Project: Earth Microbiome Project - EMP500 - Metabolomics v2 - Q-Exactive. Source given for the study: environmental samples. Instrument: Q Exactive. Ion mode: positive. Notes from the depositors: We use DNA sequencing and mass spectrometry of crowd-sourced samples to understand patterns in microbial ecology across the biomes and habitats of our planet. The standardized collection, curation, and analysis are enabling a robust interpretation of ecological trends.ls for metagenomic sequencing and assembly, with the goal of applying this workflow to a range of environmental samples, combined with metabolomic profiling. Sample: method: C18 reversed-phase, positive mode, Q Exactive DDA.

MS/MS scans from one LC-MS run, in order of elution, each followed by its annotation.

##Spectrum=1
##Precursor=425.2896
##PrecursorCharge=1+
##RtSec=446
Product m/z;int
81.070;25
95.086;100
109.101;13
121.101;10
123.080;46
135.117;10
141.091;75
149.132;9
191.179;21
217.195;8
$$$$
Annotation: The ion is C24H41O6+. Likely class: Prenol lipids.
Peak formulas, by exact mass: 81.070 = C6H9+; 95.086 = C7H11+; 109.101 = C8H13+; 123.080 = C8H11O+; 135.117 = C10H15+; 141.091 = C8H13O2+; 149.132 = C11H17+; 191.179 = C14H23+; 217.195 = C16H25+

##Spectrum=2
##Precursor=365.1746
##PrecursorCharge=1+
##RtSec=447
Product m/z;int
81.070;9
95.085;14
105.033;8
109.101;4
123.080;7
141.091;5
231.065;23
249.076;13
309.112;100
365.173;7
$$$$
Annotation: The ion is C23H25O4+. Likely class: Benzene and substituted derivatives.
Peak formulas, by exact mass: 81.070 = C6H9+; 95.085 = C7H11+; 105.033 = C7H5O+; 123.080 = C8H11O+; 141.091 = C8H13O2+; 231.065 = C13H11O4+ (loss of C10H14); 309.112 = C19H17O4+ (loss of C4H8); 365.173 = precursor

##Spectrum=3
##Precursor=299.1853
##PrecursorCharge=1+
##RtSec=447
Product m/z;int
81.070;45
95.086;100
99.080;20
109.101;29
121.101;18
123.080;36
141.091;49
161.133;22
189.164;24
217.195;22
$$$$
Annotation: The ion is C16H27O5+.
Peak formulas, by exact mass: 81.070 = C6H9+; 95.086 = C7H11+; 99.080 = C6H11O+; 109.101 = C8H13+ (loss of C8H14O5); 123.080 = C8H11O+ (loss of C8H16O4); 141.091 = C8H13O2+ (loss of C8H14O3); 161.133 = C12H17+ (loss of C4H10O5); 189.164 = C14H21+ (loss of C2H6O5)

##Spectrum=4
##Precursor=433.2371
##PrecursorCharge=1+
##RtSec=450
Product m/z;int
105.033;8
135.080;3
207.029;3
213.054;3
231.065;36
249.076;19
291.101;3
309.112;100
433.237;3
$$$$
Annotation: The ion is C28H33O4+. Likely class: Benzene and substituted derivatives.
Peak formulas, by exact mass: 105.033 = C7H5O+; 231.065 = C13H11O4+; 309.112 = C19H17O4+ (loss of C9H16); 433.237 = precursor

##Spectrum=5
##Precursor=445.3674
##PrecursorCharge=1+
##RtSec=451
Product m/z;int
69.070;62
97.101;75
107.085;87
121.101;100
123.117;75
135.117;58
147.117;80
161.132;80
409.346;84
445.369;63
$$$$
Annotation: Level 3: related to the [M+H-H2O]+ ion of Protopanaxadiol, CC(C)=CCCC(C)(O)C1CCC2(C)C1C(O)CC1C3(C)CCC(O)C(C)(C)C3CCC12C, with +O -CH2 (+1.9793 Da). That gives C29H49O3+. The link is tentative.
Peak formulas, by exact mass: 69.070 = C5H9+; 97.101 = C7H13+; 107.085 = C8H11+; 123.117 = C9H15+; 135.117 = C10H15+; 147.117 = C11H15+; 161.132 = C12H17+; 445.369 = precursor

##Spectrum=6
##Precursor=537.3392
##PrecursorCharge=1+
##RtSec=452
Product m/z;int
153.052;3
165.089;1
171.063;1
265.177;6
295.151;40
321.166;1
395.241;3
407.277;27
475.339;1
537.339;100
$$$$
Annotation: C28H50NaO8+; most likely C28H50O8 as [M+Na]+. No structure assigned.
Peak formulas, by exact mass: 153.052 = C6H10NaO3+; 265.177 = C14H26NaO3+; 295.151 = C14H24NaO5+; 395.241 = C20H36NaO6+ (loss of C8H14O2); 407.277 = C22H40NaO5+ (loss of C6H10O3); 537.339 = precursor

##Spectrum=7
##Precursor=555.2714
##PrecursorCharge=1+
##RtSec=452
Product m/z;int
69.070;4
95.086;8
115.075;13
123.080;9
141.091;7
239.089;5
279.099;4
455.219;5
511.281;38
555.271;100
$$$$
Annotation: The ion is C33H40NaO6+. Another ion of the same compound would help confirm this.
Peak formulas, by exact mass: 69.070 = C5H9+; 95.086 = C7H11+; 115.075 = C6H11O2+; 123.080 = C8H11O+; 141.091 = C8H13O2+; 239.089 = C10H16NaO5+; 279.099 = C16H16NaO3+; 455.219 = C28H32NaO4+ (loss of C5H8O2); 511.281 = C32H40NaO4+ (loss of CO2); 555.271 = precursor

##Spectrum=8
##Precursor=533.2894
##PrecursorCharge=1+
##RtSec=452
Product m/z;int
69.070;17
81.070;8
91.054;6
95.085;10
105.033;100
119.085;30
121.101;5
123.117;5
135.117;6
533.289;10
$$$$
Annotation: The ion is C33H41O6+.
Peak formulas, by exact mass: 69.070 = C5H9+; 81.070 = C6H9+; 91.054 = C7H7+; 95.085 = C7H11+; 105.033 = C7H5O+; 119.085 = C9H11+; 123.117 = C9H15+; 135.117 = C10H15+; 533.289 = precursor

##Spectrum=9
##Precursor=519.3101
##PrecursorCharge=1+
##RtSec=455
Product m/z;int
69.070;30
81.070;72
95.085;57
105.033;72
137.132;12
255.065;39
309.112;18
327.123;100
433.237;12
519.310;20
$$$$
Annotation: The ion is C33H43O5+. Another ion of the same compound would help confirm this.
Peak formulas, by exact mass: 69.070 = C5H9+; 81.070 = C6H9+; 95.085 = C7H11+; 105.033 = C7H5O+; 137.132 = C10H17+; 255.065 = C15H11O4+; 309.112 = C19H17O4+; 327.123 = C19H19O5+ (loss of C14H24); 433.237 = C28H33O4+ (loss of C5H10O); 519.310 = precursor

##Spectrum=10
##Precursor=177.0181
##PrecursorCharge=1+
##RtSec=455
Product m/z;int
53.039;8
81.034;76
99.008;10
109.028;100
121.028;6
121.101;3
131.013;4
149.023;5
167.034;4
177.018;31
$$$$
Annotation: The ion is C9H5O4+.
Peak formulas, by exact mass: 121.028 = C7H5O2+ (loss of C2O2); 149.023 = C8H5O3+ (loss of CO); 177.018 = precursor

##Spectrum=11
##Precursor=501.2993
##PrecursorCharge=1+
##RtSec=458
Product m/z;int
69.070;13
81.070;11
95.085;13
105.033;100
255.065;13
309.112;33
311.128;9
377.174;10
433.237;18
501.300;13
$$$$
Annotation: The ion is C33H41O4+.
Peak formulas, by exact mass: 69.070 = C5H9+; 81.070 = C6H9+; 95.085 = C7H11+; 105.033 = C7H5O+; 255.065 = C15H11O4+; 309.112 = C19H17O4+ (loss of C14H24); 311.128 = C19H19O4+ (loss of C14H22); 377.174 = C24H25O4+ (loss of C9H16); 433.237 = C28H33O4+ (loss of C5H8); 501.300 = precursor

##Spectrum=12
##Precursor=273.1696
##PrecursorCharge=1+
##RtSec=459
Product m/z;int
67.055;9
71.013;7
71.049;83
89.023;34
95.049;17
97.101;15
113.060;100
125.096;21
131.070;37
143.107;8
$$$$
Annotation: Best ion formula, uncertain: C14H25O5+.
Peak formulas, by exact mass: 67.055 = C5H7+; 71.013 = C3H3O2+; 71.049 = C4H7O+; 89.023 = C3H5O3+ (loss of C11H20O2); 95.049 = C6H7O+ (loss of C8H18O4); 97.101 = C7H13+ (loss of C7H12O5); 113.060 = C6H9O2+ (loss of C8H16O3); 125.096 = C8H13O+ (loss of C6H12O4); 131.070 = C6H11O3+ (loss of C8H14O2); 143.107 = C8H15O2+ (loss of C6H10O3)

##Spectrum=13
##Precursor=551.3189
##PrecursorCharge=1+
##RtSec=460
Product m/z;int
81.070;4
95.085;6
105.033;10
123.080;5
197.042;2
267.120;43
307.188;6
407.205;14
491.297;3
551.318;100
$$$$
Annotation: C28H48NaO9+; most likely C28H48O9 as [M+Na]+. No structure assigned.
Peak formulas, by exact mass: 81.070 = C6H9+; 95.085 = C7H11+; 105.033 = C7H5O+; 123.080 = C8H11O+; 197.042 = C7H10NaO5+; 267.120 = C12H20NaO5+; 307.188 = C16H28NaO4+; 407.205 = C20H32NaO7+ (loss of C8H16O2); 491.297 = C26H44NaO7+ (loss of C2H4O2); 551.318 = precursor

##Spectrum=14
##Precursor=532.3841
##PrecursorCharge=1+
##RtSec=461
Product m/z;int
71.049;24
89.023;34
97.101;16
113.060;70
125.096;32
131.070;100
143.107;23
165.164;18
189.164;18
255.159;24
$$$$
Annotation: C28H54NO8+; most likely C28H50O8 as [M+NH4]+. No structure assigned.
Peak formulas, by exact mass: 71.049 = C4H7O+; 89.023 = C3H5O3+; 97.101 = C7H13+; 113.060 = C6H9O2+; 125.096 = C8H13O+; 131.070 = C6H11O3+; 143.107 = C8H15O2+; 165.164 = C12H21+; 189.164 = C14H21+; 255.159 = C14H23O4+

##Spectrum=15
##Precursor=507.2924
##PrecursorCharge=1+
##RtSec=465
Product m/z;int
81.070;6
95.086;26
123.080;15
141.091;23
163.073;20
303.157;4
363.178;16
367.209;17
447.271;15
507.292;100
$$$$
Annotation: C26H44NaO8+; most likely C26H44O8 as [M+Na]+. No structure assigned.
Peak formulas, by exact mass: 81.070 = C6H9+; 95.086 = C7H11+; 123.080 = C8H11O+; 141.091 = C8H13O2+; 163.073 = C8H12NaO2+; 303.157 = C16H24NaO4+; 363.178 = C18H28NaO6+ (loss of C8H16O2); 367.209 = C18H32NaO6+ (loss of C8H12O2); 447.271 = C24H40NaO6+ (loss of C2H4O2); 507.292 = precursor

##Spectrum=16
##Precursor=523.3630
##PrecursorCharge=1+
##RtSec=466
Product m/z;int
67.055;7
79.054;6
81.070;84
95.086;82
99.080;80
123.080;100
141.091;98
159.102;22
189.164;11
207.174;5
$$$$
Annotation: Best ion formula, uncertain: C30H51O7+.
Peak formulas, by exact mass: 67.055 = C5H7+; 79.054 = C6H7+; 81.070 = C6H9+; 95.086 = C7H11+; 99.080 = C6H11O+; 123.080 = C8H11O+; 141.091 = C8H13O2+; 159.102 = C8H15O3+; 189.164 = C14H21+; 207.174 = C14H23O+

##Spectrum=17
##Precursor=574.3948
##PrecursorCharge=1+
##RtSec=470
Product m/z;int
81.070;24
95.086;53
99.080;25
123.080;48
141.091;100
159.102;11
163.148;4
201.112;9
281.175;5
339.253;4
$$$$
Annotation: C30H56NO9+; most likely C30H52O9 as [M+NH4]+. No structure assigned.
Peak formulas, by exact mass: 81.070 = C6H9+; 95.086 = C7H11+; 99.080 = C6H11O+; 123.080 = C8H11O+; 141.091 = C8H13O2+; 159.102 = C8H15O3+; 163.148 = C12H19+; 201.112 = C10H17O4+; 281.175 = C16H25O4+; 339.253 = C20H35O4+

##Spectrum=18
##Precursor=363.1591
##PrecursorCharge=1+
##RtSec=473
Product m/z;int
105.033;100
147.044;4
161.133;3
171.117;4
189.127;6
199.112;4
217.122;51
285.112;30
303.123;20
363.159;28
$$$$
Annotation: The ion is C23H23O4+. Likely class: Benzene and substituted derivatives.
Peak formulas, by exact mass: 105.033 = C7H5O+; 189.127 = C13H17O+ (loss of C10H6O3); 199.112 = C14H15O+ (loss of C9H8O3); 217.122 = C14H17O2+ (loss of C9H6O2); 285.112 = C17H17O4+ (loss of C6H6); 363.159 = precursor

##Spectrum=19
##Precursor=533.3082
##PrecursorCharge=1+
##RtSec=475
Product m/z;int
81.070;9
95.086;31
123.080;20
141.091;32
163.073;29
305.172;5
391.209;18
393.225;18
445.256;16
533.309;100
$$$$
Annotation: C28H46NaO8+; most likely C28H46O8 as [M+Na]+. No structure assigned.
Peak formulas, by exact mass: 81.070 = C6H9+; 95.086 = C7H11+; 123.080 = C8H11O+; 141.091 = C8H13O2+; 163.073 = C8H12NaO2+; 305.172 = C16H26NaO4+; 391.209 = C20H32NaO6+ (loss of C8H14O2); 393.225 = C20H34NaO6+ (loss of C8H12O2); 445.256 = C24H38NaO6+ (loss of C4H8O2); 533.309 = precursor

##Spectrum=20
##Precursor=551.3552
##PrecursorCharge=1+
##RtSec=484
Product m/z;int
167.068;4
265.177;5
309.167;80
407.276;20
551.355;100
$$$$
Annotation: C29H52NaO8+; most likely C29H52O8 as [M+Na]+. No structure assigned.
Peak formulas, by exact mass: 167.068 = C7H12NaO3+; 265.177 = C14H26NaO3+; 309.167 = C15H26NaO5+; 407.276 = C22H40NaO5+ (loss of C7H12O3); 551.355 = precursor

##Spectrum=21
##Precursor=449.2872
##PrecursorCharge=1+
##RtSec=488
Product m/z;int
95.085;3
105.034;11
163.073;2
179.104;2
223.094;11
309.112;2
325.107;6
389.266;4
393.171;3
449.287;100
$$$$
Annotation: C24H42NaO6+; most likely C24H42O6 as [M+Na]+. No structure assigned.
Peak formulas, by exact mass: 95.085 = C7H11+; 105.034 = C7H5O+; 163.073 = C8H12NaO2+; 179.104 = C9H16NaO2+; 223.094 = C10H16NaO4+; 389.266 = C22H38NaO4+ (loss of C2H4O2); 449.287 = precursor

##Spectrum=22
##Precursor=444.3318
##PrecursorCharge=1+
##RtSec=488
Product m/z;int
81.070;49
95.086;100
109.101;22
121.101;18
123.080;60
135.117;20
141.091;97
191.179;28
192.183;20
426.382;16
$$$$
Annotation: C24H46NO6+; most likely C24H42O6 as [M+NH4]+. No structure assigned.
Peak formulas, by exact mass: 81.070 = C6H9+; 95.086 = C7H11+; 109.101 = C8H13+; 123.080 = C8H11O+; 135.117 = C10H15+; 141.091 = C8H13O2+; 191.179 = C14H23+

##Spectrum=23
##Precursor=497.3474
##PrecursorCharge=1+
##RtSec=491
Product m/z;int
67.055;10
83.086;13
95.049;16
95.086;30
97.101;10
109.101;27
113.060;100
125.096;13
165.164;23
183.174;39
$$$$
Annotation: The ion is C28H49O7+.
Peak formulas, by exact mass: 67.055 = C5H7+; 83.086 = C6H11+; 95.049 = C6H7O+; 95.086 = C7H11+; 97.101 = C7H13+; 109.101 = C8H13+; 113.060 = C6H9O2+; 125.096 = C8H13O+; 165.164 = C12H21+; 183.174 = C12H23O+

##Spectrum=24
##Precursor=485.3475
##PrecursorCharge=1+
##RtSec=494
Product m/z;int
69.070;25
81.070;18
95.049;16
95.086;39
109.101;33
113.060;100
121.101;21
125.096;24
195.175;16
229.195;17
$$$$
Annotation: Best ion formula, uncertain: C27H49O7+.
Peak formulas, by exact mass: 69.070 = C5H9+; 81.070 = C6H9+; 95.049 = C6H7O+; 95.086 = C7H11+; 109.101 = C8H13+; 113.060 = C6H9O2+; 125.096 = C8H13O+; 195.175 = C13H23O+; 229.195 = C17H25+

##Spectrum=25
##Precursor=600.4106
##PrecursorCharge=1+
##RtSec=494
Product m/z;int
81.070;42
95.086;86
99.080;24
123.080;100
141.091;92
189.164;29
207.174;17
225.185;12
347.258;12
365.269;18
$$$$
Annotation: C32H58NO9+; most likely C32H54O9 as [M+NH4]+. No structure assigned.
Peak formulas, by exact mass: 81.070 = C6H9+; 95.086 = C7H11+; 99.080 = C6H11O+; 123.080 = C8H11O+; 141.091 = C8H13O2+; 189.164 = C14H21+; 207.174 = C14H23O+; 225.185 = C14H25O2+; 347.258 = C22H35O3+; 365.269 = C22H37O4+

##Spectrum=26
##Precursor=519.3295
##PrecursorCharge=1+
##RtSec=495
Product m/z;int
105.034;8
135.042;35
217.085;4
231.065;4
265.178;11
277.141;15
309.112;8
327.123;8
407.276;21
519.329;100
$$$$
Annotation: The ion is C28H48NaO7+. Another ion of the same compound would help confirm this.
Peak formulas, by exact mass: 105.034 = C7H5O+; 135.042 = C6H8NaO2+; 217.085 = C13H13O3+; 231.065 = C13H11O4+; 265.178 = C14H26NaO3+; 277.141 = C14H22NaO4+; 407.276 = C22H40NaO5+ (loss of C6H8O2); 519.329 = precursor

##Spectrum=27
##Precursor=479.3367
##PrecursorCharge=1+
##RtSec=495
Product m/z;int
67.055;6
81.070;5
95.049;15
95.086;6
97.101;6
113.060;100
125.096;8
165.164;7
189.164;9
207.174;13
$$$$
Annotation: Best ion formula, uncertain: C28H47O6+.
Peak formulas, by exact mass: 67.055 = C5H7+; 81.070 = C6H9+; 95.049 = C6H7O+; 95.086 = C7H11+; 97.101 = C7H13+; 113.060 = C6H9O2+; 125.096 = C8H13O+; 165.164 = C12H21+; 189.164 = C14H21+; 207.174 = C14H23O+

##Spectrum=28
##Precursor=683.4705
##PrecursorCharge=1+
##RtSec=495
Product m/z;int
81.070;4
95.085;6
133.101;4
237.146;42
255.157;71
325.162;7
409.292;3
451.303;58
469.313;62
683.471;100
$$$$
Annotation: C36H68NaO10+; most likely C36H68O10 as [M+Na]+. No structure assigned.
Structure candidates for C36H68O10 [M+Na]+, most likely first: CC(C)CCCC(O)CCC(O)CC(=O)OC(CCCC(C)C)CCC(CC(=O)O)OC(=O)CC(O)CCC(O)CCCC(C)C: 21%; none of these: 79%
Peak formulas, by exact mass: 81.070 = C6H9+; 95.085 = C7H11+; 133.101 = C10H13+; 237.146 = C12H22NaO3+; 255.157 = C12H24NaO4+; 325.162 = C15H26NaO6+; 409.292 = C22H42NaO5+; 451.303 = C24H44NaO6+; 469.313 = C24H46NaO7+; 683.471 = precursor

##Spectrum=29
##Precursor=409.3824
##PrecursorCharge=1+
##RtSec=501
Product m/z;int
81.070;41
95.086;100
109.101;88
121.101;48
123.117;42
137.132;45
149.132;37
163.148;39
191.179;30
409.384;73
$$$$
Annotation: The ion is C30H49+.
Peak formulas, by exact mass: 81.070 = C6H9+; 95.086 = C7H11+; 109.101 = C8H13+; 123.117 = C9H15+; 137.132 = C10H17+; 149.132 = C11H17+; 163.148 = C12H19+; 191.179 = C14H23+; 409.384 = precursor

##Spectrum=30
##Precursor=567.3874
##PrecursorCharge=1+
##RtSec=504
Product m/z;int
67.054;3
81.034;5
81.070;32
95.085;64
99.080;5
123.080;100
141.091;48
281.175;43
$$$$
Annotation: The ion is C32H55O8+.
Peak formulas, by exact mass: 81.034 = C5H5O+; 81.070 = C6H9+; 95.085 = C7H11+; 99.080 = C6H11O+; 123.080 = C8H11O+; 141.091 = C8H13O2+; 281.175 = C16H25O4+

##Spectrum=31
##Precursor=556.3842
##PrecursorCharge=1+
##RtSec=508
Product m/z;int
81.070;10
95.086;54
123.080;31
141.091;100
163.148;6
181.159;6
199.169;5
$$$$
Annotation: The ion is C30H54NO8+.
Peak formulas, by exact mass: 81.070 = C6H9+; 95.086 = C7H11+; 123.080 = C8H11O+; 141.091 = C8H13O2+; 163.148 = C12H19+; 181.159 = C12H21O+; 199.169 = C12H23O2+

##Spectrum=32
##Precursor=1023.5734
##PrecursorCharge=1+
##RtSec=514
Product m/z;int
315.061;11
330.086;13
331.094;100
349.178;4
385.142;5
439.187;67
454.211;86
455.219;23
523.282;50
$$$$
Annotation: C66H80NaO8+; most likely C33H40O4 as [2M+Na]+. No structure assigned. Another ion of the same compound would help confirm this.
Peak formulas, by exact mass: 330.086 = C19H15NaO4+•; 331.094 = C19H16NaO4+; 385.142 = C23H22NaO4+; 439.187 = C27H28NaO4+; 454.211 = C28H31NaO4+•; 455.219 = C28H32NaO4+

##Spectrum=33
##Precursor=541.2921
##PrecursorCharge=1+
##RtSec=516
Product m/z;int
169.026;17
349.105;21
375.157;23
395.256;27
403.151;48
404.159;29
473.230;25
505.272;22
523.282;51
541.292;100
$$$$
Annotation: C33H42NaO5+; most likely C33H42O5 as [M+Na]+. No structure assigned.
Peak formulas, by exact mass: 169.026 = C9H6NaO2+; 349.105 = C19H18NaO5+ (loss of C14H24); 375.157 = C22H24NaO4+ (loss of C11H18O); 395.256 = C24H36NaO3+ (loss of C9H6O2); 403.151 = C23H24NaO5+ (loss of C10H18); 404.159 = C23H25NaO5+•; 473.230 = C28H34NaO5+ (loss of C5H8); 523.282 = C33H40NaO4+ (loss of H2O); 541.292 = precursor

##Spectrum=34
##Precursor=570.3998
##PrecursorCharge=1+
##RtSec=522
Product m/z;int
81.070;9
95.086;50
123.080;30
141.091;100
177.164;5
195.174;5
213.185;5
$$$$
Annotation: Best ion formula, uncertain: C31H56NO8+.
Peak formulas, by exact mass: 81.070 = C6H9+; 95.086 = C7H11+; 123.080 = C8H11O+; 141.091 = C8H13O2+; 177.164 = C13H21+; 195.174 = C13H23O+; 213.185 = C13H25O2+

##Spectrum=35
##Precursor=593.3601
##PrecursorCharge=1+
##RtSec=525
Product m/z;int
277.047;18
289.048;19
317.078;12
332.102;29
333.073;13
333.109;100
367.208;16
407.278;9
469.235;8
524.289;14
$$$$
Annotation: C38H50NaO4+; most likely C38H50O4 as [M+Na]+. No structure assigned.
Structure candidates for C38H50O4 [M+Na]+, most likely first: 13,14-didehydoxyisogarcinol, CC(C)=CCC1CC23CC(CC=C(C)C)C(C)(C)C(CC=C(C)C)(C(=O)C(C(=O)c4ccccc4)=C2OC1(C)C)C3=O: 6%; CC(C)=CCCC1(C)C(CC=C(C)C)CC2(CC=C(C)C)C(=O)C(CC=C(C)C)=C(O)C1(C(=O)c1ccccc1)C2=O (in silico): 6%; CC(C)=CCCC1(C)C(CC=C(C)C)CC2(CC=C(C)C)C(=O)C1(CC=C(C)C)C(=O)C(C(=O)c1ccccc1)=C2O: 6%; none of these: 82%
Peak formulas, by exact mass: 277.047 = C15H10NaO4+; 289.048 = C16H10NaO4+; 317.078 = C18H14NaO4+; 332.102 = C19H17NaO4+•; 333.109 = C19H18NaO4+; 469.235 = C29H34NaO4+ (loss of C9H16); 524.289 = C33H41NaO4+•

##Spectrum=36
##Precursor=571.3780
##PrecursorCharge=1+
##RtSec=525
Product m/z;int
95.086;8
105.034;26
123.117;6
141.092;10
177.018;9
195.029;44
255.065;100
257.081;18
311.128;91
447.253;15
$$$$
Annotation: The ion is C38H51O4+.
Peak formulas, by exact mass: 95.086 = C7H11+; 105.034 = C7H5O+; 123.117 = C9H15+; 141.092 = C8H13O2+; 177.018 = C9H5O4+; 255.065 = C15H11O4+; 257.081 = C15H13O4+; 311.128 = C19H19O4+; 447.253 = C29H35O4+ (loss of C9H16)

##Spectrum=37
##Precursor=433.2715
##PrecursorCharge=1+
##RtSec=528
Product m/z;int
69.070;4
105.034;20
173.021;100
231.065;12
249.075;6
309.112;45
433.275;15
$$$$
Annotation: The ion is C27H38NaO3+. Another ion of the same compound would help confirm this.
Peak formulas, by exact mass: 105.034 = C7H5O+; 173.021 = C8H6NaO3+; 433.275 = precursor

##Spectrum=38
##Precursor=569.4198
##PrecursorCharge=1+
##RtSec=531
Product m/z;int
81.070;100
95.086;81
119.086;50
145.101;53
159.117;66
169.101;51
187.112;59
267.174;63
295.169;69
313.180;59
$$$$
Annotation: The ion is C36H57O5+.
Peak formulas, by exact mass: 81.070 = C6H9+; 95.086 = C7H11+; 119.086 = C9H11+; 145.101 = C11H13+; 159.117 = C12H15+; 169.101 = C13H13+; 187.112 = C13H15O+; 267.174 = C19H23O+; 295.169 = C20H23O2+; 313.180 = C20H25O3+
